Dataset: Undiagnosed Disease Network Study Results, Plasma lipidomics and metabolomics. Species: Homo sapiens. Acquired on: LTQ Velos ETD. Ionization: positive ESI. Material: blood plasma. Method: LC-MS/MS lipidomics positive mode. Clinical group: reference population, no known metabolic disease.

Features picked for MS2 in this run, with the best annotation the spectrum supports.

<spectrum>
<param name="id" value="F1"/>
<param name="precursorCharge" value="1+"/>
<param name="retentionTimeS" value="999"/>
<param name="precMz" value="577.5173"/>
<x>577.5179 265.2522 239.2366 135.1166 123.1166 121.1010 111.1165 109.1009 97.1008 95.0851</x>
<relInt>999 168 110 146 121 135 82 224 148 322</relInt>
<ann>"C37H69O4+ precursor" "C18H33O+" "C16H31O+" "C10H15+" "C9H15+" "C9H13+" "C8H15+" "C8H13+" "C7H13+" "C7H11+"</ann>
</spectrum>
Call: The ion is C37H69O4+. Class: Glycerolipids.

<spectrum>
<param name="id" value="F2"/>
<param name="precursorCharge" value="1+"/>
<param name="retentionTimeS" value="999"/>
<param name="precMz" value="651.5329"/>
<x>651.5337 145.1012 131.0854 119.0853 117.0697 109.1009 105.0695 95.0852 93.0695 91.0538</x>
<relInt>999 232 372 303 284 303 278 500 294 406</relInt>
<ann>"C43H71O4+ precursor" "C11H13+" "C10H11+" "C9H11+" "C9H9+" "C8H13+" "C8H9+" "C7H11+" "C7H9+" "C7H7+"</ann>
</spectrum>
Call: C43H71O4+; most likely C43H72O5 as [M+H-H2O]+. No structure assigned. Class: Glycerolipids.

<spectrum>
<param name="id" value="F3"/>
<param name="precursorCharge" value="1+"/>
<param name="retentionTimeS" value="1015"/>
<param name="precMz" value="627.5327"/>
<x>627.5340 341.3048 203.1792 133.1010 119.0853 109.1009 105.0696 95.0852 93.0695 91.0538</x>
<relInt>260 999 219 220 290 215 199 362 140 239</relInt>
<ann>"C41H71O4+ precursor" "C21H41O3+" "C15H23+" "C10H13+" "C9H11+" "C8H13+" "C8H9+" "C7H11+" "C7H9+" "C7H7+"</ann>
</spectrum>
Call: The ion is C41H71O4+. Class: Glycerolipids.

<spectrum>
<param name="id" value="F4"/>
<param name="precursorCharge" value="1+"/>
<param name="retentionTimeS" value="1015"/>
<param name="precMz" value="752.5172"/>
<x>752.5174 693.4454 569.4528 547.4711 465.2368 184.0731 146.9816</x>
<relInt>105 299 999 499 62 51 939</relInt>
<ann>"C40H76NNaO8P+ precursor" "C37H67NaO8P+ loss of C3H9N" "" "C35H63O4+" "C23H39NaO6P+" "" "C2H5NaO4P+"</ann>
</spectrum>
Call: C40H76NNaO8P+; most likely C40H76NO8P as [M+Na]+. No structure assigned. Class: Glycerophospholipids.

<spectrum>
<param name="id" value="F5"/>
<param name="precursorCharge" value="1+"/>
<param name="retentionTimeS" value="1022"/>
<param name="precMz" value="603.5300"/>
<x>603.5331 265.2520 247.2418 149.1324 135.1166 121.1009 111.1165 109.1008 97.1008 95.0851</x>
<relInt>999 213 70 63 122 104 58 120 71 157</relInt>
<ann>"C39H71O4+ precursor" "C18H33O+" "C18H31+" "C11H17+" "C10H15+" "C9H13+" "C8H15+" "C8H13+" "C7H13+" "C7H11+"</ann>
</spectrum>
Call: C39H71O4+; most likely C39H72O5 as [M+H-H2O]+. No structure assigned. Class: Glycerolipids.

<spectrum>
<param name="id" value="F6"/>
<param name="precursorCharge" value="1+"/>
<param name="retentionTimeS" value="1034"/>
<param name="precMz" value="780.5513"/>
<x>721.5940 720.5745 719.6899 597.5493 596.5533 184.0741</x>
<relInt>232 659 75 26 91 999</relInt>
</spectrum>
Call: phosphatidylcholine; PC 36:5; C44H78NO8P; [M+H]+.

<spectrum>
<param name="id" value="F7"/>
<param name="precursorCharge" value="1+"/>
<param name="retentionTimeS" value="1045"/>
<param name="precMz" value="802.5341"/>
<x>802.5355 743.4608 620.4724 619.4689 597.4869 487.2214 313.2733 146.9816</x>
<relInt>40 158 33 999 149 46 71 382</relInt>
<ann>"C44H78NNaO8P+ precursor" "C41H69NaO8P+ loss of C3H9N" "" "" "C39H65O4+" "C25H37NaO6P+" "C19H37O3+" "C2H5NaO4P+"</ann>
</spectrum>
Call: C44H78NNaO8P+; most likely C44H78NO8P as [M+Na]+. No structure assigned. Class: Glycerophospholipids.

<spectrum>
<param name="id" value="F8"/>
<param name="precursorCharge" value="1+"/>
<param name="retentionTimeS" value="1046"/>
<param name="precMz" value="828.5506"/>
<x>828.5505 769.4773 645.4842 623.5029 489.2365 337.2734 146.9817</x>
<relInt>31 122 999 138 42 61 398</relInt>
<ann>"C46H80NNaO8P+ precursor" "C43H71NaO8P+ loss of C3H9N" "" "C41H67O4+" "C25H39NaO6P+" "C21H37O3+" "C2H5NaO4P+"</ann>
</spectrum>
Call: C46H80NNaO8P+; most likely C46H80NO8P as [M+Na]+. No structure assigned. Class: Glycerophospholipids.

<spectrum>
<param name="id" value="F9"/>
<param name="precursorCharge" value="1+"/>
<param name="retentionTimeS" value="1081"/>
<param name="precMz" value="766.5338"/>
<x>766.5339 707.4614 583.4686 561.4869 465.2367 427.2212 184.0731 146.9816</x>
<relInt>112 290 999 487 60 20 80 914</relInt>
<ann>"C41H78NNaO8P+ precursor" "C38H69NaO8P+ loss of C3H9N" "" "C36H65O4+" "C23H39NaO6P+" "" "" "C2H5NaO4P+"</ann>
</spectrum>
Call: C41H78NNaO8P+; most likely C41H78NO8P as [M+Na]+. No structure assigned. Class: Glycerophospholipids.

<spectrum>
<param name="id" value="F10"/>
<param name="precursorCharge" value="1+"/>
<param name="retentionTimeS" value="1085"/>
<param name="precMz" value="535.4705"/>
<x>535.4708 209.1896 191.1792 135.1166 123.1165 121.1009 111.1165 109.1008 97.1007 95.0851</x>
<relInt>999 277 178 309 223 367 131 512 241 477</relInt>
<ann>"C34H63O4+ precursor" "C14H25O+" "C14H23+" "C10H15+" "C9H15+" "C9H13+" "C8H15+" "C8H13+" "C7H13+" "C7H11+"</ann>
</spectrum>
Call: The ion is C34H63O4+. Class: Glycerolipids.

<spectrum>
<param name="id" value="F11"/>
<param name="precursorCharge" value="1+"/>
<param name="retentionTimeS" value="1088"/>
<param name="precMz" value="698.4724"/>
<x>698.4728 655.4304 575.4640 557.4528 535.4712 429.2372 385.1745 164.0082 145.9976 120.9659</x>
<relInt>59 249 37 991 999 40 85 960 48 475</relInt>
<ann>"C36H70NNaO8P+ precursor" "C34H65NaO8P+ loss of C2H5N" "" "C34H62NaO4+" "C34H63O4+" "C20H39NaO6P+" "C17H31NaO6P+" "C2H8NNaO4P+" "C2H6NNaO3P+" ""</ann>
</spectrum>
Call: C36H70NNaO8P+; most likely C36H70NO8P as [M+Na]+. No structure assigned. Class: Glycerophospholipids.

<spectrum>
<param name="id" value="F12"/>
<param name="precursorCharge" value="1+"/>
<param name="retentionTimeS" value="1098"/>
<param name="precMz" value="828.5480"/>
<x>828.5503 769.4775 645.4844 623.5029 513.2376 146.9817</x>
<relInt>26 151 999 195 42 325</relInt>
<ann>"C46H80NNaO8P+ precursor" "C43H71NaO8P+ loss of C3H9N" "" "C41H67O4+" "C27H39NaO6P+" "C2H5NaO4P+"</ann>
</spectrum>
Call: C46H80NNaO8P+; most likely C46H80NO8P as [M+Na]+. No structure assigned. Class: Glycerophospholipids.
